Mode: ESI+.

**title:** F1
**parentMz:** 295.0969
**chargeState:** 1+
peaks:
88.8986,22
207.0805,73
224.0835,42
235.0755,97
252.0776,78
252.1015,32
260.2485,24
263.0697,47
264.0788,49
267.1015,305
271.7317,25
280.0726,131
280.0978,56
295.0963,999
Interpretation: Composition C18H15O4+; not identified further. Confidence 1.00. Retention 3.1 min.
Fragment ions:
207.0805 C15H11O+
224.0835 C15H12O2+•
235.0755 C16H11O2+
252.0776 C16H12O3+•
263.0697 C17H11O3+
264.0788 C17H12O3+•
267.1015 C17H15O3+
280.0726 C17H12O4+•
295.0963 C18H15O4+ (precursor)

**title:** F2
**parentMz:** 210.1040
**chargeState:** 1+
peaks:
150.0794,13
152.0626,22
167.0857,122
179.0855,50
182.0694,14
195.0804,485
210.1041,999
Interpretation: Unassigned. Retention 2.3 min.

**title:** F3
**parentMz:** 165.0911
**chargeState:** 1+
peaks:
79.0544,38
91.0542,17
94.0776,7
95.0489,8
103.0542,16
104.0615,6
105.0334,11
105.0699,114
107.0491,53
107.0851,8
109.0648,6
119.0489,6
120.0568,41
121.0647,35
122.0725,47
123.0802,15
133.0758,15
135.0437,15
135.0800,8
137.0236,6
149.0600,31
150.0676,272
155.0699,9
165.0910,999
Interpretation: Composition C10H13O2+; not identified further. Confidence 1.00. Retention 2.3 min.
Fragment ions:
79.0544 C6H7+
91.0542 C7H7+
103.0542 C8H7+
105.0699 C8H9+
107.0491 C7H7O+
120.0568 C8H8O+•
121.0647 C8H9O+
122.0725 C8H10O+•
123.0802 C8H11O+
135.0437 C8H7O2+
149.0600 C9H9O2+
150.0676 C9H10O2+•
165.0910 C10H13O2+ (precursor)

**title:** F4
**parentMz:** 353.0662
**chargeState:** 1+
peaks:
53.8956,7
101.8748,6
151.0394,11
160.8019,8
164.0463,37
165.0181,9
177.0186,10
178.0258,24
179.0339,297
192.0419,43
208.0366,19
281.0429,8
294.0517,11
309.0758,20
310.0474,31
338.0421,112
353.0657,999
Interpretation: Daphnoretin, C19H12O7, [M+H]+, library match (level 2). SMILES COc1cc2cc(Oc3ccc4ccc(=O)oc4c3)c(=O)oc2cc1O. Retention 3.6 min.
Fragment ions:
164.0463 C9H8O3+•
177.0186 C9H5O4+
179.0339 C9H7O4+
192.0419 C10H8O4+•
309.0758 C18H13O5+
310.0474 C17H10O6+•
338.0421 C18H10O7+•
353.0657 C19H13O7+ (precursor)

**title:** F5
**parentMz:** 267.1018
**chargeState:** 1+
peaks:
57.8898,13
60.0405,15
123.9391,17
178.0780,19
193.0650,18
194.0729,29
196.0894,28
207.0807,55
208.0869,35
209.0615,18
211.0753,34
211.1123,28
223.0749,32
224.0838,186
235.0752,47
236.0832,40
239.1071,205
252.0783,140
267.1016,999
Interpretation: Composition C17H15O3+; not identified further. Confidence 1.00. Possibly an in-source product of F1. Retention 3.1 min.
Fragment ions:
193.0650 C14H9O+
194.0729 C14H10O+•
207.0807 C15H11O+
211.0753 C14H11O2+
211.1123 C15H15O+
223.0749 C15H11O2+
224.0838 C15H12O2+•
235.0752 C16H11O2+
236.0832 C16H12O2+•
239.1071 C16H15O2+
252.0783 C16H12O3+•
267.1016 C17H15O3+ (precursor)

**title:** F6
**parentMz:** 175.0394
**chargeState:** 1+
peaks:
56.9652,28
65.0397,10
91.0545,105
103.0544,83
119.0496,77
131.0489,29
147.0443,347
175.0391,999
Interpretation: Composition C10H7O3+; not identified further. Confidence 1.00. Retention 5.2 min.
Fragment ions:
91.0545 C7H7+
103.0544 C8H7+
119.0496 C8H7O+
131.0489 C9H7O+
147.0443 C9H7O2+
175.0391 C10H7O3+ (precursor)

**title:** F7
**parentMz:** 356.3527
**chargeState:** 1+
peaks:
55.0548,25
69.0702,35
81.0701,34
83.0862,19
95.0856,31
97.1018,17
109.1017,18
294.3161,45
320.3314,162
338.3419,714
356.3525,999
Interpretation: C22H46NO2+; most likely C22H45NO2 as [M+H]+. No structure assigned. Confidence 0.95. Retention 6.7 min.
Fragment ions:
69.0702 C5H9+
81.0701 C6H9+
95.0856 C7H11+
294.3161 C20H40N+
320.3314 C22H42N+
338.3419 C22H44NO+
356.3525 C22H46NO2+ (precursor)

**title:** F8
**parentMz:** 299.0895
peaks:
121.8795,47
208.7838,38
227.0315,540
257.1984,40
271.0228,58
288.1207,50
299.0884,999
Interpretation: Not annotated. Retention 2.0 min.

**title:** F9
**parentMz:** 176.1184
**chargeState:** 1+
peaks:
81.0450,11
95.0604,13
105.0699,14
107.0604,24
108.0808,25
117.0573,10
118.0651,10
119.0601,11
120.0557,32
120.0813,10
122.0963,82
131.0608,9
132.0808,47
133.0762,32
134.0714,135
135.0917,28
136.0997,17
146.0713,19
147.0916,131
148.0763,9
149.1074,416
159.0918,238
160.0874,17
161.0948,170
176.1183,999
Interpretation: C10H14N3+; most likely C10H13N3 as [M+H]+. No structure assigned. Confidence 0.94. Retention 2.4 min.
Fragment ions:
107.0604 C6H7N2+
108.0808 C7H10N+
120.0557 C6H6N3+
122.0963 C8H12N+
132.0808 C9H10N+
133.0762 C8H9N2+
134.0714 C7H8N3+
135.0917 C8H11N2+
146.0713 C8H8N3+
147.0916 C9H11N2+
149.1074 C9H13N2+
159.0918 C10H11N2+
160.0874 C9H10N3+
161.0948 C9H11N3+•
176.1183 C10H14N3+ (precursor)

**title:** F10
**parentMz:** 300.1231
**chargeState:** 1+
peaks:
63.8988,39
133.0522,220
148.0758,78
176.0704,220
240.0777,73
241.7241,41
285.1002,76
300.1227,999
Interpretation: C17H18NO4+; most likely C17H17NO4 as [M+H]+. No structure assigned. Confidence 0.74. Retention 3.1 min.
Fragment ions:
133.0522 C8H7NO+•
148.0758 C9H10NO+
176.0704 C10H10NO2+
240.0777 C15H12O3+•
285.1002 C16H15NO4+•
300.1227 C17H18NO4+ (precursor)

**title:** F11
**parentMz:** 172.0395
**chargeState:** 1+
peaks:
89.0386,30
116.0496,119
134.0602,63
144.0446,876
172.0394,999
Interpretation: C10H6NO2+; most likely C10H5NO2 as [M+H]+. No structure assigned. Confidence 0.92. Retention 5.9 min.
Fragment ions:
116.0496 C8H6N+
144.0446 C9H6NO+
172.0394 C10H6NO2+ (precursor)

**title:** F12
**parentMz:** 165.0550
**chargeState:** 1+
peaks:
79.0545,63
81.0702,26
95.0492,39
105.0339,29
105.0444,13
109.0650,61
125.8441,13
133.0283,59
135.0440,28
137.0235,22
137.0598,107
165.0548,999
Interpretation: Composition C9H9O3+; not identified further. Confidence 1.00. Retention 4.2 min.
Fragment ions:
79.0545 C6H7+
81.0702 C6H9+
95.0492 C6H7O+
105.0339 C7H5O+
109.0650 C7H9O+
133.0283 C8H5O2+
135.0440 C8H7O2+
137.0235 C7H5O3+
137.0598 C8H9O2+
165.0548 C9H9O3+ (precursor)

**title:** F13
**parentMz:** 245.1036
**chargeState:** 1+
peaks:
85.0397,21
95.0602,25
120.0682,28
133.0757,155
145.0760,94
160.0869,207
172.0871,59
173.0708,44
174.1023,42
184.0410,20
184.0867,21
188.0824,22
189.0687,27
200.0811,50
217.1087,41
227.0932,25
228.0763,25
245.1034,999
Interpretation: C12H13N4O2+; most likely C12H12N4O2 as [M+H]+. No structure assigned. Confidence 0.96. Retention 2.4 min.
Fragment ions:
85.0397 C3H5N2O+
95.0602 C5H7N2+
120.0682 C7H8N2+•
133.0757 C8H9N2+
145.0760 C9H9N2+
160.0869 C9H10N3+
172.0871 C10H10N3+
173.0708 C10H9N2O+
174.1023 C10H12N3+
184.0867 C11H10N3+
188.0824 C10H10N3O+
200.0811 C11H10N3O+
217.1087 C11H13N4O+
227.0932 C12H11N4O+
228.0763 C12H10N3O2+
245.1034 C12H13N4O2+ (precursor)

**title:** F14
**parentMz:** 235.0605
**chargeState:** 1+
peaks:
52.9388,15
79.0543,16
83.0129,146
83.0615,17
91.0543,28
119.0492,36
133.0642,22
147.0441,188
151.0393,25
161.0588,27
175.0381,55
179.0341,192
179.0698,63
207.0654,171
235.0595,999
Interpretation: C12H11O5+; most likely C12H10O5 as [M+H]+. No structure assigned. Confidence 0.94. Retention 6.7 min.
Fragment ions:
79.0543 C6H7+
83.0129 C4H3O2+
91.0543 C7H7+
119.0492 C8H7O+
133.0642 C9H9O+
147.0441 C9H7O2+
151.0393 C8H7O3+
161.0588 C10H9O2+
175.0381 C10H7O3+
179.0341 C9H7O4+
179.0698 C10H11O3+
207.0654 C11H11O4+
235.0595 C12H11O5+ (precursor)

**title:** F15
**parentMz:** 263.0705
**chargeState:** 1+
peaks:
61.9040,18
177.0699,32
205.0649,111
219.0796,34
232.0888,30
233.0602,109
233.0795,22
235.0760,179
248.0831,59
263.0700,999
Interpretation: Composition C17H11O3+; not identified further. Confidence 0.99. Retention 2.3 min.
Fragment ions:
177.0699 C14H9+
205.0649 C15H9O+
219.0796 C16H11O+
233.0602 C16H9O2+
235.0760 C16H11O2+
263.0700 C17H11O3+ (precursor)

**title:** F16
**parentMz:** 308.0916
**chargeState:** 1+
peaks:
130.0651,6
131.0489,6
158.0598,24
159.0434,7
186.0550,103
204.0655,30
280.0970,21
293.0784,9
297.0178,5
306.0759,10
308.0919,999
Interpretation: Composition C18H14NO4+; not identified further. Confidence 0.98. Retention 2.2 min.
Fragment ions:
130.0651 C9H8N+
131.0489 C9H7O+
158.0598 C10H8NO+
159.0434 C10H7O2+
186.0550 C11H8NO2+
204.0655 C11H10NO3+
280.0970 C17H14NO3+
308.0919 C18H14NO4+ (precursor)

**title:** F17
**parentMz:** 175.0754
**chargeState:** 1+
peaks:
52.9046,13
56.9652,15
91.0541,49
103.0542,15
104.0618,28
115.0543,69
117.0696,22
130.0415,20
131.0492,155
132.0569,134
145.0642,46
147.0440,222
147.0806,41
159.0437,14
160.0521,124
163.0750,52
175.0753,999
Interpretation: Composition C11H11O2+; not identified further. Confidence 1.00. Retention 2.2 min.
Fragment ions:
91.0541 C7H7+
103.0542 C8H7+
104.0618 C8H8+•
115.0543 C9H7+
117.0696 C9H9+
131.0492 C9H7O+
132.0569 C9H8O+•
145.0642 C10H9O+
147.0440 C9H7O2+
147.0806 C10H11O+
159.0437 C10H7O2+
160.0521 C10H8O2+•
175.0753 C11H11O2+ (precursor)

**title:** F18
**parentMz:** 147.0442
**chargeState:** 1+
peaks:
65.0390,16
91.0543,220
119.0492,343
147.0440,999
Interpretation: Composition C9H7O2+; not identified further. Confidence 1.00. Retention 2.0 min.
Fragment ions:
65.0390 C5H5+
91.0543 C7H7+
119.0492 C8H7O+
147.0440 C9H7O2+ (precursor)

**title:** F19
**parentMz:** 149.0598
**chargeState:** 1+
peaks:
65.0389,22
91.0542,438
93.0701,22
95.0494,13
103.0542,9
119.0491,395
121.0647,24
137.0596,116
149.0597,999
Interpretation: Composition C9H9O2+; not identified further. Confidence 1.00. Retention 2.2 min.
Fragment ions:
65.0389 C5H5+
91.0542 C7H7+
93.0701 C7H9+
119.0491 C8H7O+
121.0647 C8H9O+
149.0597 C9H9O2+ (precursor)

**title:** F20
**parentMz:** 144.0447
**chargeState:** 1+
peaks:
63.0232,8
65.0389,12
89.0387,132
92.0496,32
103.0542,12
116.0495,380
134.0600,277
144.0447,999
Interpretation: Composition C9H6NO+; not identified further. Confidence 1.00. Retention 5.9 min.
Fragment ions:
89.0387 C7H5+
116.0495 C8H6N+
144.0447 C9H6NO+ (precursor)

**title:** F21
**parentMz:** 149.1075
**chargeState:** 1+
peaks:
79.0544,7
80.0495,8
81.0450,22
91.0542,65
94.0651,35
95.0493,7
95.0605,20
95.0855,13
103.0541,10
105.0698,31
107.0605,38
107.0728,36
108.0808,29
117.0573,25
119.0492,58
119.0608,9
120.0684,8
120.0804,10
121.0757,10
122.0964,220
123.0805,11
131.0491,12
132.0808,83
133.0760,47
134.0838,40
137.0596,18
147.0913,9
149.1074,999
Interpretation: Composition C9H13N2+; not identified further. Confidence 1.00. Retention 2.4 min.
Fragment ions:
81.0450 C4H5N2+
91.0542 C7H7+
94.0651 C6H8N+
95.0605 C5H7N2+
95.0855 C7H11+
103.0541 C8H7+
105.0698 C8H9+
107.0605 C6H7N2+
107.0728 C7H9N+•
108.0808 C7H10N+
117.0573 C8H7N+•
119.0608 C7H7N2+
120.0804 C8H10N+
121.0757 C7H9N2+
122.0964 C8H12N+
132.0808 C9H10N+
133.0760 C8H9N2+
134.0838 C8H10N2+•
149.1074 C9H13N2+ (precursor)

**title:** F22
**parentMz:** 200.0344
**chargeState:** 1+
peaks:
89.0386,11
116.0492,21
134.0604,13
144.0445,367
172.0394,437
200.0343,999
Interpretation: Composition C11H6NO3+; not identified further. Confidence 0.95. Retention 5.9 min.
Ranked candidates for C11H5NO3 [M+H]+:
furo[3,2-g]quinoline-4,9-dione, O=C1c2cccnc2C(=O)c2occc21 0.12
furo[2,3-g]quinoline-4,9-dione, O=C1c2ccoc2C(=O)c2cccnc21 0.05
something else 0.83
Fragment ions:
116.0492 C8H6N+
144.0445 C9H6NO+
172.0394 C10H6NO2+
200.0343 C11H6NO3+ (precursor)

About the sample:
Mass spectrometer: Q Exactive
Preparation in this study: Pooled natural product library plates 8, 10, 18, 20 and 28 analysed by LC-MS/MS on a Q Exactive with varying in-source fragmentation energies and ddMS2 collision energies.
Run details: run type: standard; method: ddMS2 collision energy 60 eV with in-source fragmentation; material: NIH natural products library pooled plates 8, 10, 18, 20, 28
Data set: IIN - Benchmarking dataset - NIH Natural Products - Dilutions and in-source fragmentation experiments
